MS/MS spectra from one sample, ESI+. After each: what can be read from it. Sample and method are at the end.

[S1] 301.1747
116.0705[100] = C5H10NO2+; 158.1175[36] = C8H16NO2+; 86.0964[22] = C5H12N+; 70.0654[17] = C4H8N+; 85.0284[5] = C4H5O2+;
186.1123[3]; 117.0741[3]
Result: Ion C14H25N2O5+, likely [M+H]+ of C14H24N2O5; structure open. Class: Carboxylic acids and derivatives. It comes off at 3.0 min.
Ranked candidates for C14H24N2O5 [M+H]+: CCC(C)C(NC(=O)C(C)O)C(=O)N1CCCC1C(=O)O (in silico) 14%; other 86%

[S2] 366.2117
133.1011[100] = C10H13+; 151.1117[80] = C10H15O+; 169.1221[56] = C10H17O2+; 153.1274[52] = C10H17O+; 109.1011[48] = C8H13+;
137.1325[42] = C10H17+; 135.1167[40] = C10H15+; 107.0855[40] = C8H11+; 85.0284[36] = C4H5O2+; 171.1379[34] = C10H19O2+;
81.0699[28] = C6H9+; 191.1043[24]; 69.0701[22] = C5H9+; 155.1430[21] = C10H19O+; 154.1310[21];
136.1201[20]; 95.0854[19] = C7H11+; 141.0182[19] = C6H5O4+
Result: Ion C16H32NO8+, likely [M+NH4]+ of C16H28O8; structure open. It comes off at 3.1 min.

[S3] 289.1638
211.1328[100] = C12H19O3+ (C2H6O3 lost); 193.1222[37] = C12H17O2+ (C2H8O4 lost); 253.1432[15] = C14H21O4+ (2 H2O lost); 235.1327[13] = C14H19O3+ (3 H2O lost); 271.1533[13] = C14H23O5+ (H2O lost);
81.0336[11] = C5H5O+; 175.1116[11] = C12H15O+; 147.1168[9] = C11H15+; 83.0856[9] = C6H11+; 191.1066[6] = C12H15O2+ (C2H10O4 lost);
217.1224[6] = C14H17O2+ (H8O4 lost); 207.1379[6] = C13H19O2+ (CH6O4 lost); 157.1011[6] = C12H13+; 95.0491[6] = C6H7O+; 81.0700[6] = C6H9+;
133.1011[6] = C10H13+; 161.1327[5] = C12H17+; 93.0699[5] = C7H9+
Result: Ion C14H25O6+, likely [M+H]+ of C14H24O6; structure open. It comes off at 3.3 min.

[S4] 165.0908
124.0519[100] = C7H8O2+•; 137.0597[69] = C8H9O2+ (C2H4 lost); 105.0699[68] = C8H9+ (C2H4O2 lost); 165.0909[51] = C10H13O2+ precursor; 133.0647[42] = C9H9O+ (CH4O lost);
137.0960[29]; 120.0808[16]; 109.1013[13]; 119.0854[11]; 141.0251[11];
95.0492[10]; 109.0284[8] = C6H5O2+ (C4H8 lost); 122.0268[8]; 67.0545[7]; 109.0648[7];
91.0542[6]; 79.0544[6]; 93.0698[6]
Result: C10H12O2, [M+H]+: Eugenol or an isomer (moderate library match). Oc1ccc(CC=C)cc1OC. (Benzenoids > Phenols). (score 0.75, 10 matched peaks). It comes off at 3.4 min.

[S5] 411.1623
235.1306[100] = C12H20NaO3+; 197.0808[28] = C10H13O4+; 235.1657[19]; 199.0214[18] = C6H8NaO6+; 198.0846[10];
166.0867[9]; 217.1594[7] = C15H21O+; 81.0701[7] = C6H9+; 234.1554[7]; 153.0549[7] = C8H9O3+;
293.1381[7] = C16H21O5+; 185.0806[7] = C9H13O4+; 103.0388[6] = C4H7O3+; 236.1343[6]; 93.0699[6] = C7H9+;
121.1015[4]; 133.1010[4]; 149.0962[4]
Result: Ion C18H28NaO9+, likely [M+Na]+ of C18H28O9; structure open. It comes off at 3.3 min.

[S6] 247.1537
229.1433[100] = C12H21O4+ (H2O lost); 147.1168[63] = C11H15+; 123.1167[44] = C9H15+; 165.1273[30] = C11H17O+ (CH6O4 lost); 81.0700[22] = C6H9+;
163.0026[21]; 215.0700[16]; 175.1119[14] = C12H15O+ (H8O4 lost); 121.1011[14] = C9H13+; 193.1228[14] = C12H17O2+ (3 H2O lost);
105.0697[12] = C8H9+; 157.1013[12] = C12H13+ (H10O5 lost); 91.0542[12] = C7H7+; 119.0854[10] = C9H11+; 122.1041[8];
133.1010[8] = C10H13+; 168.1102[7]; 151.0753[7] = C9H11O2+ (C3H12O3 lost)
Result: Ion C12H23O5+, likely [M+H]+ of C12H22O5; structure open. It comes off at 3.4 min.
Ranked candidates for C12H22O5 [M+H]+: 3-hydroxydodecanedioic acid, O=C(O)CCCCCCCCC(O)CC(=O)O 30%; 6-hydroxydodecanedioic acid, O=C(O)CCCCCC(O)CCCCC(=O)O 8%; 5-hydroxydodecanedioic acid, O=C(O)CCCCCCC(O)CCCC(=O)O 5%; other 57%

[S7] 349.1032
173.0709[100] = C10H9N2O+; 146.0600[46] = C9H8NO+; 174.0549[42] = C10H8NO2+; 89.0597[24] = C4H9O2+; 313.0812[15] = C16H13N2O5+ (2 H2O lost);
215.0817[13] = C12H11N2O2+; 141.0181[12] = C6H5O4+; 133.0860[12]; 135.1166[10]; 85.0283[9] = C4H5O2+;
107.0853[9] = C8H11+; 81.0699[8] = C6H9+; 93.0698[8] = C7H9+; 73.0287[7] = C3H5O2+; 95.0853[7] = C7H11+;
153.1272[7]; 136.1201[6]; 154.1310[6]
Result: Ion C16H17N2O7+, likely [M+H]+ of C16H16N2O7; structure open. It comes off at 3.2 min.
Ranked candidates for C16H16N2O7 [M+H]+: O=C(NC1OC(C(=O)O)C(O)C(O)C1O)c1ccc2ccccc2n1 (in silico) 15%; other 85%

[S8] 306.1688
180.1019[100] = C10H14NO2+; 85.0285[93] = C4H5O2+; 145.0648[31] = C10H9O+; 247.0963[27] = C14H15O4+ (C3H9N lost); 166.0862[25] = C9H12NO2+;
306.1680[20] = C17H24NO4+ precursor; 181.1054[17]; 138.0914[15] = C8H12NO+; 203.0702[14] = C12H11O3+; 245.1643[13];
227.1280[10] = C12H19O4+ (C5H5N lost); 95.0855[10] = C7H11+; 287.1383[10]; 124.0757[9] = C7H10NO+; 108.0808[7] = C7H10N+;
163.0754[7] = C10H11O2+; 245.1286[7]; 209.1172[6] = C12H17O3+ (C5H7NO lost)
Result: Composition C17H24NO4+; not identified further. It comes off at 3.4 min.

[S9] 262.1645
167.1067[100] = C10H15O2+ (C2H9NO3 lost); 185.1171[82] = C10H17O3+ (C2H7NO2 lost); 227.1278[75] = C12H19O4+ (H2O + NH3 lost); 121.1011[55] = C9H13+; 209.1172[35] = C12H17O3+ (2 H2O + NH3 lost);
149.0962[34] = C10H13O+; 191.1067[34] = C12H15O2+ (H9NO3 lost); 216.1021[31]; 129.0545[30] = C6H9O3+; 245.1370[13];
61.0401[11]; 107.0854[11] = C8H11+; 131.0856[10] = C10H11+; 91.0543[9] = C7H7+; 93.0698[9] = C7H9+;
81.0700[7] = C6H9+; 145.1015[7] = C11H13+; 173.0963[6] = C12H13O+ (H11NO4 lost)
Result: Ion C12H24NO5+, likely [M+NH4]+ of C12H20O5; structure open. It comes off at 3.4 min.

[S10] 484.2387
255.1588[100] = C14H23O4+; 209.1536[64] = C13H21O2+; 237.1485[41] = C14H21O3+; 173.1325[31] = C13H17+; 219.1380[27] = C14H19O2+;
273.1692[26] = C14H25O5+; 191.1430[25] = C13H19O+; 201.1273[12] = C14H17O+; 167.1429[10] = C11H19O+; 95.0854[9] = C7H11+;
81.0700[8] = C6H9+; 256.1625[7]; 121.0648[6] = C8H9O+; 67.0545[6] = C5H7+; 135.0804[6] = C9H11O+;
308.1852[6] = C17H26NO4+; 149.1325[5] = C11H17+; 107.0854[5] = C8H11+
Result: Ion C20H38NO12+, likely [M+NH4]+ of C20H34O12; structure open. Class: Fatty Acyls. It comes off at 3.0 min.

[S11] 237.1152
109.1011[100] = C8H13+; 95.0855[55] = C7H11+; 155.1066[45] = C9H15O2+ (CH6O2S lost); 137.0960[27] = C9H13O+; 67.0545[20] = C5H7+;
93.0699[11] = C7H9+; 119.0854[10] = C9H11+; 69.0701[6] = C5H9+; 81.0699[5] = C6H9+; 110.1044[4];
127.1117[4] = C8H15O+; 69.0337[4]; 237.1159[3] = C10H21O4S+ precursor; 71.0494[3]; 95.0491[3];
91.0541[3]; 85.0285[3]; 219.1043[2]
Result: Ion C10H21O4S+, likely [M+H]+ of C10H20O4S; structure open. Class: Hydroxy acids and derivatives. It comes off at 3.0 min.
Ranked candidates for C10H20O4S [M+H]+: C[S+]([O-])CCCCCCC(O)CC(=O)O (in silico) 7%; C[S+]([O-])CCCCCC(O)CCC(=O)O (in silico) 4%; other 89%

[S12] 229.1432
147.1167[100] = C11H15+ (CH6O4 lost); 229.1432[81] = C12H21O4+ precursor; 165.1273[46] = C11H17O+ (CH2O2 + H2O lost); 81.0700[25] = C6H9+; 123.1167[25] = C9H15+;
175.1117[24] = C12H15O+ (3 H2O lost); 169.1222[23] = C10H17O2+ (C2H4O2 lost); 119.0854[18] = C9H11+; 157.1011[18] = C12H13+ (H8O4 lost); 105.0698[17] = C8H9+;
73.0286[13] = C3H5O2+; 121.1011[12] = C9H13+; 193.1222[12] = C12H17O2+ (2 H2O lost); 91.0541[12] = C7H7+; 133.1011[9] = C10H13+ (C2H8O4 lost);
107.0854[8] = C8H11+; 97.0647[7] = C6H9O+; 67.0545[7] = C5H7+
Result: Composition C12H21O4+; not identified further. It comes off at 3.4 min.

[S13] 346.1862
85.0284[100] = C4H5O2+; 203.1276[58] = C10H19O4+; 135.1167[55] = C10H15+; 139.1116[33] = C9H15O+; 107.0854[29] = C8H11+;
93.0698[28] = C7H9+; 86.0964[24]; 60.0812[22]; 121.1011[17] = C9H13+; 287.1482[16] = C14H23O6+ (C2H5NO lost);
141.0181[16] = C6H5O4+; 153.1273[10] = C10H17O+; 87.0997[10]; 200.1837[9]; 81.0700[8] = C6H9+;
185.1171[8] = C10H17O3+; 79.0543[6] = C6H7+; 144.1019[6]
Result: Composition C16H28NO7+; not identified further. It comes off at 3.2 min.

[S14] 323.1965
168.1019[100] = C9H14NO2+; 108.0807[69] = C7H10N+; 180.1019[58] = C10H14NO2+; 59.0496[55] = C3H7O+; 131.0703[39] = C6H11O3+;
305.1855[15] = C17H25N2O3+ (H2O lost); 166.0840[15]; 138.0913[9] = C8H12NO+; 156.1021[9] = C8H14NO2+; 245.1643[9] = C15H21N2O+ (C2H6O3 lost);
103.0753[9] = C5H11O2+; 165.0912[9] = C10H13O2+; 150.0911[6] = C9H12NO+; 95.0855[5] = C7H11+; 169.1054[4];
124.0757[3]; 166.0971[3]; 117.0914[3]
Result: Tentative composition C17H27N2O4+. It comes off at 3.4 min.

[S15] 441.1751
247.1325[100] = C15H19O3+; 229.1222[71] = C15H17O2+; 187.1115[57] = C13H15O+; 201.1272[54] = C14H17O+; 173.1323[24] = C13H17+;
205.1222[19] = C13H17O2+; 135.0803[19] = C9H11O+; 163.0753[16] = C10H11O2+; 121.0646[14] = C8H9O+; 219.1378[13] = C14H19O2+;
149.0960[12] = C10H13O+; 173.0962[11] = C12H13O+; 191.0699[10] = C11H11O3+; 159.1168[9] = C12H15+; 109.0283[8] = C6H5O2+;
83.0492[7] = C5H7O+; 248.1358[7]; 211.1116[6] = C15H15O+
Result: Ion C21H29O10+, likely [M+H]+ of C21H28O10; structure open. It comes off at 3.0 min.

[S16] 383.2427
347.2217[100] = C21H31O4+ (2 H2O lost); 329.2108[82] = C21H29O3+ (3 H2O lost); 269.1895[61] = C19H25O+; 114.0662[56]; 147.1167[39] = C11H15+;
365.2319[36] = C21H33O5+ (H2O lost); 311.1992[34] = C21H27O2+ (H8O4 lost); 251.1789[30] = C19H23+; 135.1167[25] = C10H15+; 287.1993[18] = C19H27O2+ (C2H8O4 lost);
93.0699[16] = C7H9+; 105.0697[15] = C8H9+; 383.2462[14] = C21H35O6+ precursor; 119.0854[13] = C9H11+; 293.1895[13] = C21H25O+ (H10O5 lost);
145.1012[13] = C11H13+; 133.1009[12] = C10H13+; 85.0284[12] = C4H5O2+
Result: Composition C21H35O6+; not identified further. It comes off at 3.2 min.

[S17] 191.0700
191.0701[100] = C11H11O3+ precursor; 163.0753[56] = C10H11O2+ (CO lost); 148.0517[18] = C9H8O2+•; 145.1011[8]; 173.0959[8];
160.0518[6] = C10H8O2+•; 131.0854[6]; 176.0467[6] = C10H8O3+•; 133.0648[6] = C9H9O+ (C2H2O2 lost); 107.0490[5] = C7H7O+ (C4H4O2 lost);
105.0698[5] = C8H9+ (C3H2O3 lost); 163.1114[5]; 132.0568[5]; 91.0542[4] = C7H7+; 155.0855[4];
103.0541[3] = C8H7+ (C3H4O3 lost); 79.0544[3] = C6H7+; 95.0490[3] = C6H7O+ (C5H4O2 lost)
Result: Composition C11H11O3+; not identified further. It comes off at 3.0 min.

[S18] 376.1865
155.1178[100] = C8H15N2O+; 183.1128[96] = C9H15N2O2+; 115.0502[18] = C4H7N2O2+; 211.1073[9] = C10H15N2O3+; 130.0499[8] = C5H8NO3+;
330.1816[8] = C18H24N3O3+ (CH2O2 lost); 200.1279[6] = C10H18NO3+; 112.0390[6] = C5H6NO2+; 120.0807[6] = C8H10N+; 138.0913[6] = C8H12NO+;
184.1164[6]; 70.0290[4]; 95.0854[4]; 239.1390[4]; 245.0917[4];
81.0700[4]; 69.0703[4]; 85.0283[3]
Result: Ion C19H26N3O5+, likely [M+H]+ of C19H25N3O5; structure open. Class: Carboxylic acids and derivatives. It comes off at 3.4 min.

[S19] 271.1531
211.1328[100] = C12H19O3+ (C2H4O2 lost); 130.0498[88]; 193.1223[39] = C12H17O2+ (C2H6O3 lost); 125.0960[31] = C8H13O+; 147.0763[30];
84.0445[28]; 97.1011[26] = C7H13+; 129.0653[23]; 253.1419[17]; 271.1537[16] = C14H23O5+ precursor;
81.0336[15] = C5H5O+; 235.1323[14] = C14H19O3+ (2 H2O lost); 55.0547[14] = C4H7+; 175.1116[13] = C12H15O+ (C2H8O4 lost); 83.0856[13] = C6H11+;
147.1168[13] = C11H15+; 101.0708[13]; 81.0699[11] = C6H9+
Result: Composition C14H23O5+; not identified further. This ion alone may not settle the call. It comes off at 3.3 min.

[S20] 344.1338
151.0753[100] = C9H11O2+; 85.0285[69] = C4H5O2+; 239.1274[17] = C13H19O4+; 119.0491[14] = C8H7O+; 60.0812[11];
137.0959[9] = C9H13O+; 141.0182[8] = C6H5O4+; 91.0542[6] = C7H7+; 95.0854[5] = C7H11+; 123.1167[5] = C9H15+;
131.0337[5] = C5H7O4+; 93.0698[5] = C7H9+; 175.0753[4] = C11H11O2+; 147.1168[4] = C11H15+; 168.1017[4];
113.0234[4]; 165.1272[4]; 159.0286[4]
Result: Composition C15H22NO8+; not identified further. Class: Organooxygen compounds. It comes off at 3.0 min.

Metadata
Species: Homo sapiens
Acquired on: Q Exactive
Preparation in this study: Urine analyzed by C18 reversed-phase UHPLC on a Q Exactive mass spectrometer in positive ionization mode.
Material: urine
Clinical group: healthy
Method: C18 RP-UHPLC positive mode, Q Exactive
Data set: SEED Grants - - Urine
Keywords: GNPS, Urine, SEED Grants, Metabolomics
